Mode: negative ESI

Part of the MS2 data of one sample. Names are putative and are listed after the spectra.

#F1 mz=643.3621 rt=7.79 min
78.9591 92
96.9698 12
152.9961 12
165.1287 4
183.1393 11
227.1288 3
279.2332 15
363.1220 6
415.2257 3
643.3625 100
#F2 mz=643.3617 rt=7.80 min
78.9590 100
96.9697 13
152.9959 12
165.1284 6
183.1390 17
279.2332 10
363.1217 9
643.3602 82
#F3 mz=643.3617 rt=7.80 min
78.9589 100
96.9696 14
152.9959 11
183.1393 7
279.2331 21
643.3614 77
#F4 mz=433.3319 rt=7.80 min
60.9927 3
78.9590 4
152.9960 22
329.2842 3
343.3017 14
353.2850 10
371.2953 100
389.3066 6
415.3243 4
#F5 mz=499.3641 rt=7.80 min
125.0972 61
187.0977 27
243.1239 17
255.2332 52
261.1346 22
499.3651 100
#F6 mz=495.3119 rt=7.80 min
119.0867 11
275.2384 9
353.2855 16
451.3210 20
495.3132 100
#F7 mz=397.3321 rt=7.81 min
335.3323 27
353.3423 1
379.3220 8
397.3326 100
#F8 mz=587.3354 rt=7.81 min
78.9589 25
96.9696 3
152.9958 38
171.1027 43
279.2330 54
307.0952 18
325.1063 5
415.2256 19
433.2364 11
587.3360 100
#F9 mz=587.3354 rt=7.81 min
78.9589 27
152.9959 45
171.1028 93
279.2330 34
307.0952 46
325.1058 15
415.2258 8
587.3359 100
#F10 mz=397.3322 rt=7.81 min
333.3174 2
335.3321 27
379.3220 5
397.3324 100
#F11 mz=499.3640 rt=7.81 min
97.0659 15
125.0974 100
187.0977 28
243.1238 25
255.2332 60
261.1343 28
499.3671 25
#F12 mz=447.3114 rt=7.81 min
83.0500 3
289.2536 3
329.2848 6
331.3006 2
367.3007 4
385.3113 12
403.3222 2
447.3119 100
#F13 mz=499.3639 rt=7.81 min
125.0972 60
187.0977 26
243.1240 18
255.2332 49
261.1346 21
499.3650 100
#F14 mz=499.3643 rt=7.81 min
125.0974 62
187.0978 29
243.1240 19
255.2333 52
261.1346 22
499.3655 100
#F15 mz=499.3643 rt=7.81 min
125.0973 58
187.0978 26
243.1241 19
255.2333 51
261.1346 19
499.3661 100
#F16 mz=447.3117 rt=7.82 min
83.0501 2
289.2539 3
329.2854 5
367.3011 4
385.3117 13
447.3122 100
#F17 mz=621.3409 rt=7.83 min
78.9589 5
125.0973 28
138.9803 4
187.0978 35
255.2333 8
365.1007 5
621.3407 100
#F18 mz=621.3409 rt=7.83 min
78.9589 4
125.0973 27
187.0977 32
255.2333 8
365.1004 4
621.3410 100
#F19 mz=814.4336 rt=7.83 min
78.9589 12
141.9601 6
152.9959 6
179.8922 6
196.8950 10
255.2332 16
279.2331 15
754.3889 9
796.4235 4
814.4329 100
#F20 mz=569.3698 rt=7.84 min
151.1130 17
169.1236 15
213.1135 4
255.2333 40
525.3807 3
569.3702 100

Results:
F1 (643.3621): C33H56O10P-; most likely C33H57O10P as [M-H]-. No structure assigned. Class: Glycerophospholipids.
Peak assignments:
- 78.9591: O3P-
- 96.9698: H2O4P-
- 152.9961: C3H6O5P-
- 165.1287: C11H17O-
- 183.1393: C11H19O2-
- 279.2332: C18H31O2-
- 363.1220: C15H24O8P-
- 643.3625: C33H56O10P- (precursor)
F2 (643.3617): C33H56O10P-; most likely C33H57O10P as [M-H]-. No structure assigned. Class: Glycerophospholipids.
Peak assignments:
- 78.9590: O3P-
- 96.9697: H2O4P-
- 152.9959: C3H6O5P-
- 165.1284: C11H17O-
- 183.1390: C11H19O2-
- 279.2332: C18H31O2-
- 363.1217: C15H24O8P-
- 643.3602: C33H56O10P- (precursor)
F3 (643.3617): C33H56O10P-; most likely C33H57O10P as [M-H]-. No structure assigned. Class: Glycerophospholipids.
Peak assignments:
- 78.9589: O3P-
- 96.9696: H2O4P-
- 152.9959: C3H6O5P-
- 183.1393: C11H19O2-
- 279.2331: C18H31O2-
- 643.3614: C33H56O10P- (precursor)
F4 (433.3319): Tentative composition C27H45O4-.
Peak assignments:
- 343.3017: C24H39O- loss of C3H6O3
- 353.2850: C25H37O- loss of C2H8O3
- 371.2953: C25H39O2- loss of C2H6O2
- 389.3066: C25H41O3- loss of C2H4O
Candidates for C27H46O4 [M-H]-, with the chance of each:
- 7beta-isopropylchenodeoxycholic acid, CC(CCC(=O)O)C1CCC2C3C(CCC12C)C1(C)CCC(O)CC1CC3(O)C(C)C: 6%
- CC(C)=CCCC(C)C1CCC2C3CC(O)C4(O)CC(O)CC(O)C4(C)C3CCC12C: 5%
- 3beta,7beta-Dihydroxy-5beta-cholestan-26-oic acid, CC(CCCC(C)C1CCC2C3C(O)CC4CC(O)CCC4(C)C3CCC12C)C(=O)O: 3%
- none of these: 86%
F5 (499.3641): Ion formula C28H51O7-; adduct and structure open. Class: Glycerolipids.
Peak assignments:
- 125.0972: C8H13O-
- 187.0977: C9H15O4-
- 243.1239: C12H19O5-
- 255.2332: C16H31O2-
- 261.1346: C12H21O6-
- 499.3651: C28H51O7- (precursor)
F6 (495.3119): C31H43O5-; most likely C31H44O5 as [M-H]-. No structure assigned.
Peak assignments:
- 119.0867: C9H11-
- 275.2384: C19H31O-
- 353.2855: C25H37O- loss of C6H6O4
- 451.3210: C30H43O3- loss of CO2
- 495.3132: C31H43O5- (precursor)
F7 (397.3321): Ion formula C24H45O4-; adduct and structure open. Class: Fatty Acyls.
Peak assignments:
- 335.3323: C23H43O- loss of CH2O3
- 379.3220: C24H43O3- loss of H2O
- 397.3326: C24H45O4- (precursor)
F8 (587.3354): Ion formula C30H52O9P-; adduct and structure open. Class: Glycerophospholipids.
Peak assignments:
- 78.9589: O3P-
- 96.9696: H2O4P-
- 152.9958: C3H6O5P-
- 171.1027: C9H15O3-
- 279.2330: C18H31O2-
- 307.0952: C12H20O7P-
- 325.1063: C12H22O8P-
- 415.2256: C21H36O6P- loss of C9H16O3
- 433.2364: C21H38O7P- loss of C9H14O2
- 587.3360: C30H52O9P- (precursor)
F9 (587.3354): Ion formula C30H52O9P-; adduct and structure open. Class: Glycerophospholipids.
Peak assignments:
- 78.9589: O3P-
- 152.9959: C3H6O5P-
- 171.1028: C9H15O3-
- 279.2330: C18H31O2-
- 307.0952: C12H20O7P-
- 325.1058: C12H22O8P-
- 415.2258: C21H36O6P- loss of C9H16O3
- 587.3359: C30H52O9P- (precursor)
F10 (397.3322): Ion formula C24H45O4-; adduct and structure open. Class: Fatty Acyls.
Peak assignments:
- 333.3174: C23H41O- loss of CH2O2 + H2O
- 335.3321: C23H43O- loss of CH2O3
- 379.3220: C24H43O3- loss of H2O
- 397.3324: C24H45O4- (precursor)
F11 (499.3640): Ion formula C28H51O7-; adduct and structure open. Class: Glycerolipids.
Peak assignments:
- 97.0659: C6H9O-
- 125.0974: C8H13O-
- 187.0977: C9H15O4-
- 243.1238: C12H19O5-
- 255.2332: C16H31O2-
- 261.1343: C12H21O6-
- 499.3671: C28H51O7- (precursor)
F12 (447.3114): C27H43O5-; most likely C27H44O5 as [M-H]-. No structure assigned.
Peak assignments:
- 83.0500: C5H7O-
- 289.2536: C20H33O- loss of C7H10O4
- 329.2848: C23H37O- loss of C4H6O4
- 331.3006: C23H39O- loss of C4H4O4
- 367.3007: C26H39O- loss of CH4O4
- 385.3113: C26H41O2- loss of CH2O3
- 403.3222: C26H43O3- loss of CO2
- 447.3119: C27H43O5- (precursor)
F13 (499.3639): Ion formula C28H51O7-; adduct and structure open. Class: Glycerolipids.
Peak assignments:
- 125.0972: C8H13O-
- 187.0977: C9H15O4-
- 243.1240: C12H19O5-
- 255.2332: C16H31O2-
- 261.1346: C12H21O6-
- 499.3650: C28H51O7- (precursor)
F14 (499.3643): Ion formula C28H51O7-; adduct and structure open. Class: Glycerolipids.
Peak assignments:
- 125.0974: C8H13O-
- 187.0978: C9H15O4-
- 243.1240: C12H19O5-
- 255.2333: C16H31O2-
- 261.1346: C12H21O6-
- 499.3655: C28H51O7- (precursor)
F15 (499.3643): Ion formula C28H51O7-; adduct and structure open. Class: Glycerolipids.
Peak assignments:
- 125.0973: C8H13O-
- 187.0978: C9H15O4-
- 243.1241: C12H19O5-
- 255.2333: C16H31O2-
- 261.1346: C12H21O6-
- 499.3661: C28H51O7- (precursor)
F16 (447.3117): C27H43O5-; most likely C27H44O5 as [M-H]-. No structure assigned.
Peak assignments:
- 83.0501: C5H7O-
- 289.2539: C20H33O- loss of C7H10O4
- 329.2854: C23H37O- loss of C4H6O4
- 367.3011: C26H39O- loss of CH4O4
- 385.3117: C26H41O2- loss of CH2O3
- 447.3122: C27H43O5- (precursor)
F17 (621.3409): C30H54O11P-; most likely C30H55O11P as [M-H]-. No structure assigned. Class: Glycerophospholipids.
Peak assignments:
- 78.9589: O3P-
- 125.0973: C8H13O-
- 138.9803: C2H4O5P-
- 187.0978: C9H15O4-
- 255.2333: C16H31O2-
- 365.1007: C14H22O9P-
- 621.3407: C30H54O11P- (precursor)
F18 (621.3409): C30H54O11P-; most likely C30H55O11P as [M-H]-. No structure assigned. Class: Glycerophospholipids.
Peak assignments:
- 78.9589: O3P-
- 125.0973: C8H13O-
- 187.0977: C9H15O4-
- 255.2333: C16H31O2-
- 365.1004: C14H22O9P-
- 621.3410: C30H54O11P- (precursor)
F19 (814.4336): No annotation.
F20 (569.3698): C31H53O9-; most likely C31H54O9 as [M-H]-. No structure assigned.
Peak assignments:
- 151.1130: C10H15O-
- 169.1236: C10H17O2-
- 213.1135: C11H17O4-
- 255.2333: C16H31O2-
- 525.3807: C30H53O7- loss of CO2
- 569.3702: C31H53O9- (precursor)
